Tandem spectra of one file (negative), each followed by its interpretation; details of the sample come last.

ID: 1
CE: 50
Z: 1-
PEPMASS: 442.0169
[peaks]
(78.959, 999) <O3P- metaphosphate>
(96.970, 22)
(133.016, 53)
(150.042, 219) <C5H4N5O- (*n1cnc2c(=O)nc(N)[nH]c21)>
(158.925, 376)
(201.071, 83)
(202.079, 257)
(203.087, 217)
(272.958, 24)
(344.040, 135) <C10H11N5O7P- (*P(=O)(O)OCC1OC(n2cnc3c(=O)nc(N)[nH]c32)C(O)C1O)>
(362.050, 11)
(424.006, 83) <C10H12N5O10P2- (loss of H2O)>
(442.017, 110) <precursor>
Putatively Guanosine diphosphate (C10H15N5O11P2, [M-H]-): Nc1nc(=O)c2ncn(C3OC(COP(=O)(O)OP(=O)(O)O)C(O)C3O)c2[nH]1. Compound class: Purine nucleotides. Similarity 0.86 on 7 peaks. Observed at 401 s.

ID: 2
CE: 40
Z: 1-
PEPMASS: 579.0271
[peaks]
(78.959, 999) <O3P->
(96.970, 203) <H2O4P->
(111.020, 248) <C4H3N2O2->
(158.925, 629)
(201.071, 65)
(202.079, 197)
(203.087, 156)
(254.991, 156) <C6H8O9P->
(272.957, 121) <C5H7O9P2->
(305.018, 55) <C9H10N2O8P->
(323.029, 265) <C9H12N2O9P->
(384.984, 107) <C9H11N2O11P2- (loss of C6H10O7)>
(402.995, 651) <C9H13N2O12P2- (loss of C6H8O6)>
(579.027, 256) <precursor>
Uridine 5'-diphosphoglucuronic acid, C15H22N2O18P2, [M-H]-, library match (level 2). SMILES C1(COP(=O)(O)OP(=O)(O)OC2OC(C(=O)O)C(O)C(O)C2O)OC(n2ccc(=O)[nH]c2=O)C(O)C1O No standard was run, so an isomer is possible. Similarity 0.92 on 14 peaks. Observed at 404 s.

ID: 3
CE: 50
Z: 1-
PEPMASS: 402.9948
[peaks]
(78.959, 999) <O3P- metaphosphate>
(96.970, 55) <H2O4P- dihydrogen phosphate>
(111.020, 202) <C4H3N2O2- (*n1ccc(=O)[nH]c1=O)>
(158.925, 435)
(192.991, 18)
(201.072, 81)
(202.079, 181)
(203.087, 174)
(272.957, 51) <C5H7O9P2- (loss of C4H6N2O3)>
(290.967, 18) <C5H9O10P2- (*C1OC(COP(=O)(O)OP(=O)(O)O)C(O)C1O)>
(305.018, 47) <C9H10N2O8P- (*P(=O)(O)OCC1OC(n2ccc(=O)[nH]c2=O)C(O)C1O)>
(323.027, 14)
(384.984, 73) <C9H11N2O11P2- (loss of H2O)>
(402.994, 131) <precursor>
Neutral formula C9H14N2O12P2 ([M-H]-); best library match Uridine 5'-diphosphate, SMILES O=c1ccn(C2OC(COP(=O)(O)OP(=O)(O)O)C(O)C2O)c(=O)[nH]1. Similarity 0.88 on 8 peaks. May be an in-source fragment of scan 2. Observed at 407 s.

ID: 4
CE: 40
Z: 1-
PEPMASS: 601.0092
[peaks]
(78.959, 853) <O3P->
(96.970, 128) <H2O4P->
(158.926, 75)
(198.920, 92) <C2HO7P2->
(201.071, 338)
(202.079, 801)
(203.087, 666)
(211.001, 120)
(312.950, 266)
(323.031, 63)
(381.971, 87)
(402.995, 77)
(424.977, 999) <C9H12N2NaO12P2- (loss of C6H8O6)>
(601.003, 145) <precursor>
C15H20N2NaO18P2-; most likely C15H22N2O18P2 as [M+Na-2H]-. No structure assigned. Likely class: Pyrimidine nucleotides. Another ion of the same compound would help confirm this. Observed at 409 s.

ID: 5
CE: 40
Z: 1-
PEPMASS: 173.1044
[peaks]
(114.056, 11)
(131.083, 999) <C5H11N2O2- (loss of CH2N2)>
(154.948, 116)
(156.078, 35)
(173.105, 104) <precursor>
Arginine, NC(N)=NCCCC(N)C(=O)O; C6H14N4O2, [M-H]-. No standard was run. Likely class: Carboxylic acids and derivatives. Observed at 424 s.
Structure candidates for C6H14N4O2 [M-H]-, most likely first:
  Arginine, NC(N)=NCCCC(N)C(=O)O (92%)
  other (8%)

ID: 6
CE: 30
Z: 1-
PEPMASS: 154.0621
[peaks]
(54.993, 88)
(88.000, 120)
(93.046, 303) <C5H5N2- (loss of CH3NO2)>
(93.858, 93)
(112.052, 112) <C4H6N3O- (loss of C2H2O)>
(137.036, 207) <C6H5N2O2- (loss of NH3)>
(154.062, 999) <precursor>
Composition C6H8N3O2-; not identified further. Observed at 425 s.

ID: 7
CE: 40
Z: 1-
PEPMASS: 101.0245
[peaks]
(59.014, 999) <C2H3O2- (loss of C2H2O)>
(73.029, 629) <C3H5O2- (loss of CO)>
(82.061, 438)
Composition C4H5O3-; not identified further. Observed at 478 s.

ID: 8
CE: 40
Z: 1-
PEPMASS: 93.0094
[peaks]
(64.007, 48)
(65.015, 883) <C3HN2- (loss of CO)>
(65.998, 74) <C3NO- (loss of HCN)>
(66.010, 380)
(80.026, 37)
(93.010, 999) <precursor>
C4HN2O-; most likely C4H2N2O as [M-H]-. No structure assigned. Observed at 521 s.
Structure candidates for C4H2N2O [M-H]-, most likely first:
  2-(hydroxymethylidene)propanedinitrile, N#CC(C#N)=CO (29%)
  other (71%)

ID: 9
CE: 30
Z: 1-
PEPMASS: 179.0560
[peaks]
(87.009, 690) <C3H3O3- (loss of C3H8O3)>
(96.970, 344)
(99.009, 274) <C4H3O3- (loss of C2H8O3)>
(161.045, 666) <C6H9O5- (loss of H2O)>
(179.055, 999) <precursor>
Composition C6H11O6-; not identified further. Observed at 525 s.

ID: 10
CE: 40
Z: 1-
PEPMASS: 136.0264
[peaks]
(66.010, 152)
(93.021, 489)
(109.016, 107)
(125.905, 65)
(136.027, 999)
C4H2N5O-; most likely C4H3N5O as [M-H]-. No structure assigned. Observed at 578 s.

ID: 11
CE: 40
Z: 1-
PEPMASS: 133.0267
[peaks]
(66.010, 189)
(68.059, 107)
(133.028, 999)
Composition C4HN6-; not identified further. Possibly formed in the source. Observed at 578 s.

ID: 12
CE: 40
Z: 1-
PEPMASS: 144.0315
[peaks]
(75.076, 29)
(90.010, 54) <C4N3- (loss of C2H2N2)>
(117.021, 127)
(144.032, 999) <precursor>
C6H2N5-; most likely C6H3N5 as [M-H]-. No structure assigned. Observed at 583 s.
Structure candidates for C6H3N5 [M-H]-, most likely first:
  7H-purine-6-carbonitrile, N#Cc1ncnc2nc[nH]c12 (45%)
  other (55%)

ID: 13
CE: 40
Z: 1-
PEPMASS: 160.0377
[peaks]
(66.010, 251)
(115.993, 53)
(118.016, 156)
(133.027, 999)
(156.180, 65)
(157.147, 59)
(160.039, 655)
C5H2N7-; most likely C5H3N7 as [M-H]-. No structure assigned. Observed at 599 s.
Structure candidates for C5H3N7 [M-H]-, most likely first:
  N#CNc1nc(N)nc(C#N)n1 (in silico) (13%)
  [4-(cyanoamino)-1,3,5-triazin-2-yl]cyanamide, N#CNc1ncnc(NC#N)n1 (6%)
  N#Cc1nnc2ncnn2c1N (4%)
  N#Cc1nc(-n2cnnc2)n[nH]1 (in silico) (3%)
  other (74%)

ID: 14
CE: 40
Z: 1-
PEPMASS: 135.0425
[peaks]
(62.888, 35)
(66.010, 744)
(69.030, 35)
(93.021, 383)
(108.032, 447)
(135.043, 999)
C4H3N6-; most likely C4H4N6 as [M-H]-. No structure assigned. Observed at 599 s.

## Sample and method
Acquired on: Thermo Orbitrap Exploris 120
Run type: pooled QC
Sample: material: Tumor cells; chromatography: HILIC; Atlantis Premier BEH Z-HILIC Column (2.1 × 100 mm, 1.7 μm)
Data set: Metabolic Flux Analysis of Glycolysis and the Pentose Phosphate Pathway Using U-¹³C-Glucose Stable Isotope Tracing in Wild-type and sgTIGAR HT-29 Cl.16E Cells
